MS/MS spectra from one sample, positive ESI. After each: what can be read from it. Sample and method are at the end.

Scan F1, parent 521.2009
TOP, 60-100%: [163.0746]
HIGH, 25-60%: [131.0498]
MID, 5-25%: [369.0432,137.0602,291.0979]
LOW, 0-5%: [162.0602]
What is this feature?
Ion formula C26H33O11+; adduct and structure open. Estimated probability 1.00. Retention 2.3 min.
Peaks:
- 369.0432 C15H13O11+
- 163.0746 C10H11O2+
- 137.0602 C8H9O2+
- 131.0498 C9H7O+

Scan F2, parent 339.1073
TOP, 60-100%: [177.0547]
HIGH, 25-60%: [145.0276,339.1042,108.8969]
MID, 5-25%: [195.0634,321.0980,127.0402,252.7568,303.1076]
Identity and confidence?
Ion formula C16H19O8+; adduct and structure open. Estimated probability 1.00. Retention 2.3 min.
Peaks:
- 339.1042 C16H19O8+ precursor
- 321.0980 C16H17O7+ loss of H2O
- 177.0547 C10H9O3+
- 145.0276 C9H5O2+

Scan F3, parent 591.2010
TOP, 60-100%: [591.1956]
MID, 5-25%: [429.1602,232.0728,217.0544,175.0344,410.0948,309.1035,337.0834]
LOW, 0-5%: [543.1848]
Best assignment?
No confident match or formula. Retention 2.6 min.

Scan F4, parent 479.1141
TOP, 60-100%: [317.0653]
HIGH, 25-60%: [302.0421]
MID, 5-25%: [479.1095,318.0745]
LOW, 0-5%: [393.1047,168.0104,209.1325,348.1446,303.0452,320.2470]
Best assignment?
Ion formula C22H23O12+; adduct and structure open. Class: Flavonoids. Estimated probability 1.00. Retention 2.9 min.
Peaks:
- 317.0653 C16H13O7+
- 302.0421 C15H10O7+•

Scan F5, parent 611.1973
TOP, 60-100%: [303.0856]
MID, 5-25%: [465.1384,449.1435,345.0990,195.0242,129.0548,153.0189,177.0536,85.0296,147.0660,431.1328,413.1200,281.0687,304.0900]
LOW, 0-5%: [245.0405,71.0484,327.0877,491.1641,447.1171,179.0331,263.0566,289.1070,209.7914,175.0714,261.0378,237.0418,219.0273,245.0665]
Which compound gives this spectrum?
[M+H]+ of C28H34O15. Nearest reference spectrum Hesperidin, COc1ccc(C2CC(=O)c3c(O)cc(OC4OC(COC5OC(C)C(O)C(O)C5O)C(O)C(O)C4O)cc3O2)cc1O; the fit is partial, so an isomer is as likely. Alternative with the same formula: Neohesperidin (COc1ccc(C2CC(=O)c3c(O)cc(OC4OC(CO)C(O)C(O)C4OC4OC(C)C(O)C(O)C4O)cc3O2)cc1O). (Phenylpropanoids and polyketides / Flavonoids). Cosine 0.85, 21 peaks. Retention 3.0 min.
Peaks:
- 465.1384 C22H25O11+
- 449.1435 C22H25O10+
- 431.1328 C22H23O9+
- 413.1200 C22H21O8+
- 303.0856 C16H15O6+
- 261.0378 C13H9O6+
- 219.0273 C11H7O5+
- 179.0331 C9H7O4+
- 177.0536 C10H9O3+
- 129.0548 C6H9O3+
- 71.0484 C4H7O+

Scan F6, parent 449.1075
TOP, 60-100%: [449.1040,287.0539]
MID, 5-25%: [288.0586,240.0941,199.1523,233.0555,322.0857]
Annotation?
Ion formula C21H21O11+; adduct and structure open. Estimated probability 1.00. Retention 3.2 min.
Peaks:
- 449.1040 C21H21O11+ precursor
- 287.0539 C15H11O6+
- 240.0941 C19H12+•

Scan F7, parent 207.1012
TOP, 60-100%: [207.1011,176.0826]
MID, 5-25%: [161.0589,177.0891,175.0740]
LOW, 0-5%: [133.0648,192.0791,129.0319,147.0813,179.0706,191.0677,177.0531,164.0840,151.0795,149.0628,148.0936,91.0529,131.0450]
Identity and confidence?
Ion formula C12H15O3+; adduct and structure open. Estimated probability 1.00. Retention 3.2 min.
Peaks:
- 207.1011 C12H15O3+ precursor
- 176.0826 C11H12O2+•
- 175.0740 C11H11O2+ loss of CH4O
- 161.0589 C10H9O2+ loss of C2H6O
- 133.0648 C9H9O+ loss of C3H6O2

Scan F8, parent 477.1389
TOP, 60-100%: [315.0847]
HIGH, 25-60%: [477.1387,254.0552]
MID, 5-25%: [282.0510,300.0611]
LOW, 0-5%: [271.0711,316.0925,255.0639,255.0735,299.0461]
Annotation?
linaroside, COc1ccc(-c2cc(=O)c3c(O)c(OC)c(OC4OC(CO)C(O)C(O)C4O)cc3o2)cc1 or a close isomer (C23H24O11, [M+H]+). Class: Flavonoids. Estimated probability 0.99. Retention 3.4 min.
Peaks:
- 477.1387 C23H25O11+ precursor
- 315.0847 C17H15O6+
- 300.0611 C16H12O6+•
- 282.0510 C16H10O5+•

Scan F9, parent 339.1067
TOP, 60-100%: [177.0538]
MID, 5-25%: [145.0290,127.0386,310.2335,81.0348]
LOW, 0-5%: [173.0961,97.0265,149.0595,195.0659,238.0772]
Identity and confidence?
Ion formula C16H19O8+; adduct and structure open. Estimated probability 1.00. Retention 3.4 min.
Peaks:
- 177.0538 C10H9O3+
- 173.0961 C12H13O+
- 145.0290 C9H5O2+
- 127.0386 C6H7O3+

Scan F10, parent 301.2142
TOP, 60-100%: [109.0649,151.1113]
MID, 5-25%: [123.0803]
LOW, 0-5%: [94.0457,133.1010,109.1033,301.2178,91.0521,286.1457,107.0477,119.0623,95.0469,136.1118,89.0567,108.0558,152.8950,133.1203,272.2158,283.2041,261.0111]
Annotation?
Ion formula C20H29O2+; adduct and structure open. Estimated probability 1.00. Retention 3.7 min.
Peaks:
- 301.2178 C20H29O2+ precursor
- 151.1113 C10H15O+
- 133.1010 C10H13+
- 123.0803 C8H11O+
- 109.0649 C7H9O+

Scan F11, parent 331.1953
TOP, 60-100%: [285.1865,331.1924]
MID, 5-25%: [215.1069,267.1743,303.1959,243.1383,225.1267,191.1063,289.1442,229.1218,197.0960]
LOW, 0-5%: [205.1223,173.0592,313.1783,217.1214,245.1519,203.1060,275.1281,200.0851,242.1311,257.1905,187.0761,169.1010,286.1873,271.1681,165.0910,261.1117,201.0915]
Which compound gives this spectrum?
No annotation. Retention 5.4 min.

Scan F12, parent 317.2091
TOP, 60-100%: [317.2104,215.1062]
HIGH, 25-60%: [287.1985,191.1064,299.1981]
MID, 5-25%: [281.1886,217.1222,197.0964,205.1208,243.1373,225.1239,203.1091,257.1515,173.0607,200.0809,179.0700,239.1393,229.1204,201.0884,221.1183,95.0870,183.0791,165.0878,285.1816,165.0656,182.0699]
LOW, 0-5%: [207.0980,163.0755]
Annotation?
Ion formula C20H29O3+; adduct and structure open. Class: Prenol lipids. Estimated probability 1.00. Retention 5.7 min.
Structure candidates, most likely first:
- CC1(C(=O)O)CCCC2(C)C3=CCC4CC3(CCC12)CC4(O)CO as [M+H-H2O]+ (0.30)
- 11-Hydroxysugiol, CC(C)c1cc2c(c(O)c1O)C1(C)CCCC(C)(C)C1CC2=O as [M+H]+ (0.11)
- 20-deoxocarnosol, CC(C)c1cc2c(c(O)c1O)C13CCCC(C)(C)C1CC2OC3 as [M+H]+ (0.04)
- Royleanone, CC(C)C1=C(O)C2=C(C(=O)C1=O)C1(C)CCCC(C)(C)C1CC2 as [M+H]+ (0.04)
- CC(C)c1cc2c(c(O)c1O)C13CCCC(C)(C)C1CC2CO3 as [M+H]+ (0.04)
- other (0.47)
Peaks:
- 317.2104 C20H29O3+ precursor
- 287.1985 C19H27O2+ loss of CH2O
- 281.1886 C20H25O+ loss of 2 H2O
- 243.1373 C16H19O2+ loss of C4H10O
- 217.1222 C14H17O2+
- 215.1062 C14H15O2+
- 205.1208 C13H17O2+
- 191.1064 C12H15O2+
- 179.0700 C10H11O3+
- 163.0755 C10H11O2+

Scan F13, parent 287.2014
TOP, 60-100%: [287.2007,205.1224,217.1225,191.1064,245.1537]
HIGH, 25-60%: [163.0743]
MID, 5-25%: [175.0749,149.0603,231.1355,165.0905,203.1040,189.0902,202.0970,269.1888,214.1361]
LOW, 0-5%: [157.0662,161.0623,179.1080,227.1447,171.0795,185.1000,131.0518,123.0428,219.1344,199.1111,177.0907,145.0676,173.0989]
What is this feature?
Ion formula C19H27O2+; adduct and structure open. May be an in-source fragment. Estimated probability 0.99. Retention 5.9 min.
Peaks:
- 287.2007 C19H27O2+ precursor
- 269.1888 C19H25O+ loss of H2O
- 245.1537 C16H21O2+ loss of C3H6
- 217.1225 C14H17O2+ loss of C5H10
- 205.1224 C13H17O2+ loss of C6H10
- 191.1064 C12H15O2+ loss of C7H12
- 189.0902 C12H13O2+ loss of C7H14
- 175.0749 C11H11O2+
- 171.0795 C12H11O+
- 165.0905 C10H13O2+
- 163.0743 C10H11O2+
- 149.0603 C9H9O2+

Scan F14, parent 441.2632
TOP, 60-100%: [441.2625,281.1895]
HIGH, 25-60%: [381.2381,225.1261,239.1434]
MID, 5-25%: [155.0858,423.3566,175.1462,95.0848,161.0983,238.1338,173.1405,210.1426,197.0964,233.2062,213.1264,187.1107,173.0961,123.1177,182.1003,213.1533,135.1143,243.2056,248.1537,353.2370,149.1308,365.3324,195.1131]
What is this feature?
Ion formula C27H37O5+; adduct and structure open. Estimated probability 0.94. Retention 6.2 min.
Structure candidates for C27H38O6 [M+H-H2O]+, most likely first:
- CC(=O)OC1OC(=O)C=C1C1CC=C(CCC=C(C)CCC2=C(C)CCCC2(C)C)C(O)O1 (0.14)
- other (0.86)
Peaks:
- 441.2625 C27H37O5+ precursor
- 281.1895 C20H25O+
- 239.1434 C17H19O+
- 238.1338 C17H18O+•
- 225.1261 C16H17O+
- 213.1264 C15H17O+
- 197.0964 C14H13O+
- 187.1107 C13H15O+
- 173.0961 C12H13O+
- 155.0858 C12H11+
- 95.0848 C7H11+

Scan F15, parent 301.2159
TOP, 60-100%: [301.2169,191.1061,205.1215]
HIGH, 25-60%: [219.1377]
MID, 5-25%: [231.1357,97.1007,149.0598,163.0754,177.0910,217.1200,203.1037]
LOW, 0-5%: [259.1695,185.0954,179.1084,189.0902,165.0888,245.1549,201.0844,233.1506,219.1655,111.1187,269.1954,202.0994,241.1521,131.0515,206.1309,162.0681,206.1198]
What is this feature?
Ion formula C20H29O2+; adduct and structure open. Class: Prenol lipids. Estimated probability 1.00. Retention 6.2 min.
Structure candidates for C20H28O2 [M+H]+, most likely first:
- Sugiol, CC(C)c1cc2c(cc1O)C1(C)CCCC(C)(C)C1CC2=O (0.08)
- CC(C)C1=CC2=C(C(=O)C1=O)C1(C)CCCC(C)(C)C1CC2 (0.04)
- other (0.88)
Peaks:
- 301.2169 C20H29O2+ precursor
- 259.1695 C17H23O2+ loss of C3H6
- 219.1377 C14H19O2+ loss of C6H10
- 205.1215 C13H17O2+ loss of C7H12
- 191.1061 C12H15O2+
- 185.0954 C13H13O+
- 177.0910 C11H13O2+
- 163.0754 C10H11O2+
- 149.0598 C9H9O2+
- 97.1007 C7H13+

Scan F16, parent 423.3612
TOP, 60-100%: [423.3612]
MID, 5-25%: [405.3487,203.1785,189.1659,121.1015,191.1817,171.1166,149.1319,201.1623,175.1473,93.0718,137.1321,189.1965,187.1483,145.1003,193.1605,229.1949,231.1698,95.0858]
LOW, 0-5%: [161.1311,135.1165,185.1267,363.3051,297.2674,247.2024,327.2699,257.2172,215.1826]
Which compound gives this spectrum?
Ion formula C30H47O+; adduct and structure open. Class: Prenol lipids. Estimated probability 0.98. Retention 6.2 min.
Structure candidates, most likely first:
- betulone, C=C(C)C1CCC2(CO)CCC3(C)C(CCC4C5(C)CCC(=O)C(C)(C)C5CCC43C)C12 as [M+H-H2O]+ (0.21)
- C=C1CCC2(C)CCC3(C)C(=CCC4C5(C)CCCC(C)(C)C5CC(=O)C43C)C2C1C as [M+H]+ (0.06)
- other (0.73)
Peaks:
- 423.3612 C30H47O+ precursor
- 405.3487 C30H45+ loss of H2O
- 363.3051 C27H39+ loss of C3H8O
- 229.1949 C17H25+
- 203.1785 C15H23+
- 201.1623 C15H21+
- 187.1483 C14H19+
- 175.1473 C13H19+
- 171.1166 C13H15+
- 149.1319 C11H17+
- 145.1003 C11H13+
- 137.1321 C10H17+
- 135.1165 C10H15+
- 121.1015 C9H13+
- 95.0858 C7H11+

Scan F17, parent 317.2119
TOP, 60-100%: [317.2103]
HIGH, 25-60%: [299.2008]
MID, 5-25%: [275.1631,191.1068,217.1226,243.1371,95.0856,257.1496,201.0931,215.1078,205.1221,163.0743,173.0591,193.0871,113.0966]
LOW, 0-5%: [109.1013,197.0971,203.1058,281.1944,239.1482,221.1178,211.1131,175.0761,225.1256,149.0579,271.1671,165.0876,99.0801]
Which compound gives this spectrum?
Ion formula C20H29O3+; adduct and structure open. Estimated probability 1.00. Retention 6.5 min.
Peaks:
- 317.2103 C20H29O3+ precursor
- 299.2008 C20H27O2+ loss of H2O
- 275.1631 C17H23O3+ loss of C3H6
- 271.1671 C18H23O2+ loss of C2H6O
- 243.1371 C16H19O2+ loss of C4H10O
- 221.1178 C13H17O3+ loss of C7H12
- 217.1226 C14H17O2+
- 205.1221 C13H17O2+
- 203.1058 C13H15O2+
- 191.1068 C12H15O2+
- 173.0591 C11H9O2+
- 163.0743 C10H11O2+
- 113.0966 C7H13O+
- 109.1013 C8H13+
- 99.0801 C6H11O+
- 95.0856 C7H11+

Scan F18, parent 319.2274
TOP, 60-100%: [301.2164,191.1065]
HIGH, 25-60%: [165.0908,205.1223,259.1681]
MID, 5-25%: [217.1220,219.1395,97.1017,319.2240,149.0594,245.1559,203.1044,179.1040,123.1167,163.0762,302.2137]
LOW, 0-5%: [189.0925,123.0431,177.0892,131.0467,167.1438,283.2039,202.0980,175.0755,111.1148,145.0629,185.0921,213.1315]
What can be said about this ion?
Likely formula C20H30O3 ([M+H]+, ion C20H31O3+). Class: Prenol lipids. Estimated probability 0.86. Retention 6.5 min.
Structure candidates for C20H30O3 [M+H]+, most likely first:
- Demethylsalvicanol, CC(C)c1cc2c(c(O)c1O)CC1(O)CCCC(C)(C)C1CC2 (0.06)
- 11,20-dihydroxyferruginol, CC(C)c1cc2c(c(O)c1O)C1(CO)CCCC(C)(C)C1CC2 (0.05)
- other (0.89)
Peaks:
- 319.2240 C20H31O3+ precursor
- 301.2164 C20H29O2+ loss of H2O
- 259.1681 C17H23O2+ loss of C3H8O
- 217.1220 C14H17O2+
- 205.1223 C13H17O2+
- 191.1065 C12H15O2+
- 165.0908 C10H13O2+
- 149.0594 C9H9O2+
- 123.1167 C9H15+
- 97.1017 C7H13+

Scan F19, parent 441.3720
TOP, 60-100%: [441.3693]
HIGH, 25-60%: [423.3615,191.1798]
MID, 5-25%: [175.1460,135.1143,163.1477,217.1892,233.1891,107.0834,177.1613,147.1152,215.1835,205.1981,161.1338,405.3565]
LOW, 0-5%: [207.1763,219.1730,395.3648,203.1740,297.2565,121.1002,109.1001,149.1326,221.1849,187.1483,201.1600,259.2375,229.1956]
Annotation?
Ion formula C30H49O2+; adduct and structure open. Class: Prenol lipids. Estimated probability 1.00. Retention 6.8 min.
Structure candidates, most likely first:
- soyasapogenol B, CC1(C)CC(O)C2(C)CCC3(C)C(=CCC4C5(C)CCC(O)C(C)(CO)C5CCC43C)C2C1 as [M+H-H2O]+ (0.10)
- Betulinaldehyde, C=C(C)C1CCC2(C=O)CCC3(C)C(CCC4C5(C)CCC(O)C(C)(C)C5CCC43C)C12 as [M+H]+ (0.07)
- C=C(C)C1CCC2(C)C(=O)CC3(C)C(CCC4C5(C)CCC(O)C(C)(C)C5CCC43C)C12 as [M+H]+ (0.06)
- Soyaspongenol C, CC1(C)C=CC2(C)CCC3(C)C(=CCC4C5(C)CCC(O)C(C)(CO)C5CCC43C)C2C1 as [M+H]+ (0.04)
- other (0.73)
Peaks:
- 441.3693 C30H49O2+ precursor
- 423.3615 C30H47O+ loss of H2O
- 395.3648 C29H47+ loss of CH2O2
- 297.2565 C22H33+
- 233.1891 C16H25O+
- 229.1956 C17H25+
- 219.1730 C15H23O+
- 191.1798 C14H23+
- 187.1483 C14H19+
- 163.1477 C12H19+
- 149.1326 C11H17+
- 121.1002 C9H13+
- 109.1001 C8H13+

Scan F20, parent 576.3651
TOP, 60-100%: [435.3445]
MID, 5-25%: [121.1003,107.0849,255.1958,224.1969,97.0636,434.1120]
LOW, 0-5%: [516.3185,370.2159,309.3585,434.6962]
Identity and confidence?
[M+H]+ of PE 24:2, C29H54NO8P (rule-based lipid annotation). Retention 6.8 min.
Peaks:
- 435.3445 C27H47O4+
- 255.1958 C15H27O3+
- 121.1003 C9H13+
- 107.0849 C8H11+
- 97.0636 C6H9O+

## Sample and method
Source: Rosmarinus officinalis
Mass spectrometer: Maxis II qTOF
Run details: material: leaf; setting: plant zone 9; method: Maxis II qTOF
Project: Rosmarinus officinalis - Rosemary plant - 3D molecular cartography
